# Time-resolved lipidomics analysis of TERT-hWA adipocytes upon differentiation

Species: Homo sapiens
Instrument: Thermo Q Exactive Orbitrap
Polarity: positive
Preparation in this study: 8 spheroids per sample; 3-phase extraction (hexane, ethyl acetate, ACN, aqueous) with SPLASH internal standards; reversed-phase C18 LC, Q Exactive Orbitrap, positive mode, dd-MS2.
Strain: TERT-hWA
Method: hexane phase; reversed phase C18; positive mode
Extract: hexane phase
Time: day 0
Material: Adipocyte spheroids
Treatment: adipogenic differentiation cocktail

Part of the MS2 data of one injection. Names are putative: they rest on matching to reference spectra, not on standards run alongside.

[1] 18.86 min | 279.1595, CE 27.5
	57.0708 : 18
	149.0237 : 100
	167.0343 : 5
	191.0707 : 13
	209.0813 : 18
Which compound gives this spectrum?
Ion C16H23O4+, likely [M+H]+ of C16H22O4; structure open. Likely class: Benzene and substituted derivatives.
Structure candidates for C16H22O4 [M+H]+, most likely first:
2-O-pentan-2-yl 1-O-propyl benzene-1,2-dicarboxylate, CCCOC(=O)c1ccccc1C(=O)OC(C)CCC, p=0.06
Dibutyl phthalate, CCCCOC(=O)c1ccccc1C(=O)OCCCC, p=0.04
Diisobutyl phthalate, CC(C)COC(=O)c1ccccc1C(=O)OCC(C)C, p=0.03
other, p=0.87

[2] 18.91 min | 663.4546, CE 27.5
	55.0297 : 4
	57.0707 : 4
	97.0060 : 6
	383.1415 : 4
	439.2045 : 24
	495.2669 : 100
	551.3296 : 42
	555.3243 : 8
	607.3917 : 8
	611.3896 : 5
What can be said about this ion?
Peaks explained: 551.3296 C34H48O4P+, 495.2669 C30H40O4P+, 439.2045 C26H32O4P+. Putatively Tris(2,4-di-tert-butylphenyl)phosphate (C42H63O4P, [M+H]+): CC(C)(C)c1ccc(OP(=O)(Oc2ccc(C(C)(C)C)cc2C(C)(C)C)Oc2ccc(C(C)(C)C)cc2C(C)(C)C)c(C(C)(C)C)c1

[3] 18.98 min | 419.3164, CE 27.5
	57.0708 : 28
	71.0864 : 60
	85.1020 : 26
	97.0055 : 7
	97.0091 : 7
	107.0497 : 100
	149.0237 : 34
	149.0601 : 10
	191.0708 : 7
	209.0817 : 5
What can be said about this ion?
Ion C26H43O4+, likely [M+H]+ of C26H42O4; structure open.

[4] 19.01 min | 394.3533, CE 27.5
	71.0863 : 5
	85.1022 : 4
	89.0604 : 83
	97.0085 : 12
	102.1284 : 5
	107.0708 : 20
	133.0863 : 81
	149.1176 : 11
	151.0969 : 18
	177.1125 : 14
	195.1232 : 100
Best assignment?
Fragments: 195.1232 C8H19O5+, 151.0969 C6H15O4+, 107.0708 C4H11O3+. Ion C21H48NO5+, likely [M+NH4]+ of C21H44O5; structure open. Likely class: Organooxygen compounds.
Structure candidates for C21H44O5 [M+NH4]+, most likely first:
2-[2-[2-(2-tridecoxyethoxy)ethoxy]ethoxy]ethanol, CCCCCCCCCCCCCOCCOCCOCCOCCO, p=0.13
2-[2-[2-(2-tridecan-7-yloxyethoxy)ethoxy]ethoxy]ethanol, CCCCCCC(CCCCCC)OCCOCCOCCOCCO, p=0.06
CCCCCCCCCCCC(C)OCCOCCOCCOCCO (in silico), p=0.04
other, p=0.77

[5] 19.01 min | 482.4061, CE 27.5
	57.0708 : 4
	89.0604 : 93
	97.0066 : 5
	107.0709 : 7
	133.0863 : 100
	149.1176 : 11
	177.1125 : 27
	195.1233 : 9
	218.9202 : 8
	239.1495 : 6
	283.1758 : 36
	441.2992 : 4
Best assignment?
Fragment formulas: 283.1758 C12H27O7+, 195.1233 C8H19O5+, 149.1176 C7H17O3+. Ion C25H56NO7+, likely [M+NH4]+ of C25H52O7; structure open. Likely class: Organooxygen compounds.
Structure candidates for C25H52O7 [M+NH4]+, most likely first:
CCCCCCCCCCCCCOCCOCCOCCOCCOCCOCCO, p=0.27
CCCCCCCCCCCC(C)OCCOCCOCCOCCOCCOCCO (in silico), p=0.08
other, p=0.65

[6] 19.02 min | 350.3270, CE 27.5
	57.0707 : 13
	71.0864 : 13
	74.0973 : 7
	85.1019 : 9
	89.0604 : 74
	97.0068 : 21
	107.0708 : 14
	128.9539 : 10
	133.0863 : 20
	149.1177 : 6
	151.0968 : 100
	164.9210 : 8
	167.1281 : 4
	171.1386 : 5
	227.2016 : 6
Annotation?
Main product ions: 151.0968 C6H15O4+, 107.0708 C4H11O3+. Ion C19H44NO4+, likely [M+NH4]+ of C19H40O4; structure open. Likely class: Organooxygen compounds.
Structure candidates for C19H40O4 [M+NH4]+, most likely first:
2-[2-(2-tridecoxyethoxy)ethoxy]ethanol, CCCCCCCCCCCCCOCCOCCOCCO, p=0.49
2-[2-(2-tridecan-2-yloxyethoxy)ethoxy]ethanol, CCCCCCCCCCCC(C)OCCOCCOCCO, p=0.05
other, p=0.46

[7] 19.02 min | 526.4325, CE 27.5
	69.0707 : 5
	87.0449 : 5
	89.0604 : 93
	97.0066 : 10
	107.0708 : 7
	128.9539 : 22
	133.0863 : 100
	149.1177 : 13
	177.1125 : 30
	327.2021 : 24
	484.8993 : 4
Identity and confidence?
Main product ions: 327.2021 C14H31O8+, 149.1177 C7H17O3+, 107.0708 C4H11O3+. Ion C27H60NO8+, likely [M+NH4]+ of C27H56O8; structure open.
Structure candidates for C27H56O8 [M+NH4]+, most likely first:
CCCCCCCCCCCCCOCCOCCOCCOCCOCCOCCOCCO, p=0.27
CC(C)CCCCCCCCCCOCCOCCOCCOCCOCCOCCOCCO, p=0.07
CCCCCCCCCCCC(C)OCCOCCOCCOCCOCCOCCOCCO (in silico), p=0.04
other, p=0.62

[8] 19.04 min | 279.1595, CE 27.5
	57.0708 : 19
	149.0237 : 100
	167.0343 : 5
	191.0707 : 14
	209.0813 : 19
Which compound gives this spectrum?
Fragment formulas: 149.0237 C8H5O3+, 57.0708 C4H9+. Ion C16H23O4+, likely [M+H]+ of C16H22O4; structure open. Likely class: Benzene and substituted derivatives.
Structure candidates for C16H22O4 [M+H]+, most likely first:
2-O-pentan-2-yl 1-O-propyl benzene-1,2-dicarboxylate, CCCOC(=O)c1ccccc1C(=O)OC(C)CCC, p=0.06
Dibutyl phthalate, CCCCOC(=O)c1ccccc1C(=O)OCCCC, p=0.04
Diisobutyl phthalate, CC(C)COC(=O)c1ccccc1C(=O)OCC(C)C, p=0.03
other, p=0.87

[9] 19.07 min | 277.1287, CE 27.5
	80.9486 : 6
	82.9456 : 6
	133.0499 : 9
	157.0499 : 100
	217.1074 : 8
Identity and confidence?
Fragments: 157.0499 C7H9O4+, 133.0499 C5H9O4+. Putatively Triethyl citrate (C12H20O7, [M+H]+): O(CC)C(=O)C(O)(CC(=O)OCC)CC(=O)OCC No standard was run, so an isomer is possible.

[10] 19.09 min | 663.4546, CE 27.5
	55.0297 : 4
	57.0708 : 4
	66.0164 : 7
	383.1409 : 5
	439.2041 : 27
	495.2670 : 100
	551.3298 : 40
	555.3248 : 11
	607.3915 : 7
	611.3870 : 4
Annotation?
Neutral losses: C4H8 (butene) to 607.3915. Putatively Tris(2,4-di-tert-butylphenyl)phosphate (C42H63O4P, [M+H]+): CC(C)(C)c1ccc(OP(=O)(Oc2ccc(C(C)(C)C)cc2C(C)(C)C)Oc2ccc(C(C)(C)C)cc2C(C)(C)C)c(C(C)(C)C)c1

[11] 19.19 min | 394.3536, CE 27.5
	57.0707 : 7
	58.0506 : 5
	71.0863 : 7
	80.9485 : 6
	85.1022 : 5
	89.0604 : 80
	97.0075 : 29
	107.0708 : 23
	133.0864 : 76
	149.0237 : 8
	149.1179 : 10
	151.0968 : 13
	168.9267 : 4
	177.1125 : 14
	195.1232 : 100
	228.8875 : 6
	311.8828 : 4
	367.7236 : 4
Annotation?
Peaks explained: 195.1232 C8H19O5+, 151.0968 C6H15O4+, 149.1179 C7H17O3+, 107.0708 C4H11O3+, 71.0863 C5H11+, 57.0707 C4H9+. Ion C21H48NO5+, likely [M+NH4]+ of C21H44O5; structure open. Likely class: Organooxygen compounds.
Structure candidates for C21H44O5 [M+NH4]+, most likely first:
2-[2-[2-(2-tridecoxyethoxy)ethoxy]ethoxy]ethanol, CCCCCCCCCCCCCOCCOCCOCCOCCO, p=0.13
2-[2-[2-(2-tridecan-7-yloxyethoxy)ethoxy]ethoxy]ethanol, CCCCCCC(CCCCCC)OCCOCCOCCOCCO, p=0.06
CCCCCCCCCCCC(C)OCCOCCOCCOCCO (in silico), p=0.04
other, p=0.77

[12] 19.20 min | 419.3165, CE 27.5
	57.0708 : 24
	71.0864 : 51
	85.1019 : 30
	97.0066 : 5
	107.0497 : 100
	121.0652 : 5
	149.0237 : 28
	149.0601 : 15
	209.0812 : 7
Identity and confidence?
Fragment formulas: 107.0497 C7H7O+, 85.1019 C6H13+, 71.0864 C5H11+. Ion C26H43O4+, likely [M+H]+ of C26H42O4; structure open.

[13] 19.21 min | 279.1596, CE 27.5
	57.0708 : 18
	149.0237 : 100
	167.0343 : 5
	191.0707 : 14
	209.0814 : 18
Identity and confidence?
Fragment formulas: 209.0814 C11H13O4+, 191.0707 C11H11O3+, 149.0237 C8H5O3+, 57.0708 C4H9+. Ion C16H23O4+, likely [M+H]+ of C16H22O4; structure open. Likely class: Benzene and substituted derivatives.
Structure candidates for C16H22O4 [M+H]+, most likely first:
2-O-pentan-2-yl 1-O-propyl benzene-1,2-dicarboxylate, CCCOC(=O)c1ccccc1C(=O)OC(C)CCC, p=0.06
Dibutyl phthalate, CCCCOC(=O)c1ccccc1C(=O)OCCCC, p=0.04
Diisobutyl phthalate, CC(C)COC(=O)c1ccccc1C(=O)OCC(C)C, p=0.03
other, p=0.87

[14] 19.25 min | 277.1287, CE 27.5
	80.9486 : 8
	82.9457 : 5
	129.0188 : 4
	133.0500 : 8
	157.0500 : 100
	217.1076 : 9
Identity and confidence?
Peaks explained: 157.0500 C7H9O4+, 133.0500 C5H9O4+, 129.0188 C5H5O4+. C12H20O7, seen as [M+H]+. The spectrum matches Triethyl citrate, C(C)OC(=O)CC(O)(CC(=O)OCC)C(=O)OCC (MSI level 2).

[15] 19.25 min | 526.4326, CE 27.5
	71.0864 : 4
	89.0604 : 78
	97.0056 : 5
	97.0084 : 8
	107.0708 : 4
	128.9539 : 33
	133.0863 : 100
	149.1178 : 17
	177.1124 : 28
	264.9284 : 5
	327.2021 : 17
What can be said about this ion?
Ion C27H60NO8+, likely [M+NH4]+ of C27H56O8; structure open. Likely class: Organooxygen compounds.
Structure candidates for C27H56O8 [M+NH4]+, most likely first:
CCCCCCCCCCCCCOCCOCCOCCOCCOCCOCCOCCO, p=0.27
CC(C)CCCCCCCCCCOCCOCCOCCOCCOCCOCCOCCO, p=0.07
CCCCCCCCCCCC(C)OCCOCCOCCOCCOCCOCCOCCO (in silico), p=0.04
other, p=0.62

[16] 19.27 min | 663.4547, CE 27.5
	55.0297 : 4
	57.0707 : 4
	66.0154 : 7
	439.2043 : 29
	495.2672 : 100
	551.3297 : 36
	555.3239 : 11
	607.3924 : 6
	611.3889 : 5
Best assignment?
Fragment formulas: 607.3924 C38H56O4P+, 551.3297 C34H48O4P+, 495.2672 C30H40O4P+, 439.2043 C26H32O4P+. [M+H]+, C42H63O4P, CC(C)(C)c1ccc(OP(=O)(Oc2ccc(C(C)(C)C)cc2C(C)(C)C)Oc2ccc(C(C)(C)C)cc2C(C)(C)C)c(C(C)(C)C)c1, Tris(2,4-di-tert-butylphenyl)phosphate [level 2] A positional isomer or stereoisomer could give the same spectrum.

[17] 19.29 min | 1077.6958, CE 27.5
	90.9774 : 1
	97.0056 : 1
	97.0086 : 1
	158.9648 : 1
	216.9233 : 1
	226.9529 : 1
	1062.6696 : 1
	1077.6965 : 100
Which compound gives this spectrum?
Not annotated.

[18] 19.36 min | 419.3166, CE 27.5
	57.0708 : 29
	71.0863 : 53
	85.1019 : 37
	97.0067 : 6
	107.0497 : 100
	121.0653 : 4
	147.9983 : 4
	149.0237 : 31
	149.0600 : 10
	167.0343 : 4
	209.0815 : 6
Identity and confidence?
Fragments: 149.0600 C9H9O2+, 149.0237 C8H5O3+, 107.0497 C7H7O+, 85.1019 C6H13+, 71.0863 C5H11+, 57.0708 C4H9+. Ion C26H43O4+, likely [M+H]+ of C26H42O4; structure open.

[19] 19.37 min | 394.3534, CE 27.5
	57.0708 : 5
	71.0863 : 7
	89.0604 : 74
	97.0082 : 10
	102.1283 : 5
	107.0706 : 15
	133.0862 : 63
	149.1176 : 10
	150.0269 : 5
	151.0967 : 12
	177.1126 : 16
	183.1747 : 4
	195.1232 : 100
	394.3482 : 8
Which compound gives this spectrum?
Fragment formulas: 195.1232 C8H19O5+, 107.0706 C4H11O3+. Ion C21H48NO5+, likely [M+NH4]+ of C21H44O5; structure open. Likely class: Organooxygen compounds.
Structure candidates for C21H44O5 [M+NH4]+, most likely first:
2-[2-[2-(2-tridecoxyethoxy)ethoxy]ethoxy]ethanol, CCCCCCCCCCCCCOCCOCCOCCOCCO, p=0.13
2-[2-[2-(2-tridecan-7-yloxyethoxy)ethoxy]ethoxy]ethanol, CCCCCCC(CCCCCC)OCCOCCOCCOCCO, p=0.06
CCCCCCCCCCCC(C)OCCOCCOCCOCCO (in silico), p=0.04
other, p=0.77

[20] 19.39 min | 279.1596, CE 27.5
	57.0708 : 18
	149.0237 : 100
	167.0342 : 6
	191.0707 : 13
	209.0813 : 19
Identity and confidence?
Main product ions: 209.0813 C11H13O4+, 149.0237 C8H5O3+. Ion C16H23O4+, likely [M+H]+ of C16H22O4; structure open. Likely class: Benzene and substituted derivatives.
Structure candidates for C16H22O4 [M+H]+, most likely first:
2-O-pentan-2-yl 1-O-propyl benzene-1,2-dicarboxylate, CCCOC(=O)c1ccccc1C(=O)OC(C)CCC, p=0.06
Dibutyl phthalate, CCCCOC(=O)c1ccccc1C(=O)OCCCC, p=0.04
Diisobutyl phthalate, CC(C)COC(=O)c1ccccc1C(=O)OCC(C)C, p=0.03
other, p=0.87

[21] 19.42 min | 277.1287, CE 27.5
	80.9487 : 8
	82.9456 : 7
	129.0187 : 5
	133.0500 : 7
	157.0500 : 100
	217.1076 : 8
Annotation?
Fragments: 157.0500 C7H9O4+, 133.0500 C5H9O4+, 129.0187 C5H5O4+. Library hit: Triethyl citrate; C12H20O7; [M+H]+; CCOC(=O)CC(O)(CC(=O)OCC)C(=O)OCC. Stereochemistry is not determined. (Organic acids and derivatives > Carboxylic acids and derivatives)

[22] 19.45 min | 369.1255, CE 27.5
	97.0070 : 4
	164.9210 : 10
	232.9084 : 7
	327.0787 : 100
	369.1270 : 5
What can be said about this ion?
Ion C21H22O4P+, likely [M+H]+ of C21H21O4P; structure open. Likely class: Organic phosphoric acids and derivatives.
Structure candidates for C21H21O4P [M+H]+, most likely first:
2-Isopropylphenyl diphenyl phosphate, CC(C)c1ccccc1OP(=O)(Oc1ccccc1)Oc1ccccc1, p=0.24
diphenyl (4-propan-2-ylphenyl) phosphate, CC(C)c1ccc(OP(=O)(Oc2ccccc2)Oc2ccccc2)cc1, p=0.07
other, p=0.69

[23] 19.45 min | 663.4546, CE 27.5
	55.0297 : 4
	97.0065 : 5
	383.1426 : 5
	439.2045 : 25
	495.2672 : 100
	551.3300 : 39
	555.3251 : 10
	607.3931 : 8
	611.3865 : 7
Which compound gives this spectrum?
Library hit: Tris(2,4-di-tert-butylphenyl)phosphate; C42H63O4P; [M+H]+; CC(C)(C)c1ccc(OP(=O)(Oc2ccc(C(C)(C)C)cc2C(C)(C)C)Oc2ccc(C(C)(C)C)cc2C(C)(C)C)c(C(C)(C)C)c1.

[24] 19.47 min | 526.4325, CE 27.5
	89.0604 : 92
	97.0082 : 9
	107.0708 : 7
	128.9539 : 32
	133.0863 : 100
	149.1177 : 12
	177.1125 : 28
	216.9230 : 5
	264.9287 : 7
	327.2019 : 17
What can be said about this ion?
Ion C27H60NO8+, likely [M+NH4]+ of C27H56O8; structure open. Likely class: Organooxygen compounds.
Structure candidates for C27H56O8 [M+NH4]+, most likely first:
CCCCCCCCCCCCCOCCOCCOCCOCCOCCOCCOCCO, p=0.27
CC(C)CCCCCCCCCCOCCOCCOCCOCCOCCOCCOCCO, p=0.07
CCCCCCCCCCCC(C)OCCOCCOCCOCCOCCOCCOCCO (in silico), p=0.04
other, p=0.62

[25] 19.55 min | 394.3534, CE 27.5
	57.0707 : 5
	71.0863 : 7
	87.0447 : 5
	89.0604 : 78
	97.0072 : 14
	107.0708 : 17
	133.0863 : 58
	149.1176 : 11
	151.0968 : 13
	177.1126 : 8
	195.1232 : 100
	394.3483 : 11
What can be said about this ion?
Assigned ions: 195.1232 C8H19O5+, 107.0708 C4H11O3+. Ion C21H48NO5+, likely [M+NH4]+ of C21H44O5; structure open. Likely class: Organooxygen compounds.
Structure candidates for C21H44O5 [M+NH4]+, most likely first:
2-[2-[2-(2-tridecoxyethoxy)ethoxy]ethoxy]ethanol, CCCCCCCCCCCCCOCCOCCOCCOCCO, p=0.13
2-[2-[2-(2-tridecan-7-yloxyethoxy)ethoxy]ethoxy]ethanol, CCCCCCC(CCCCCC)OCCOCCOCCOCCO, p=0.06
CCCCCCCCCCCC(C)OCCOCCOCCOCCO (in silico), p=0.04
other, p=0.77
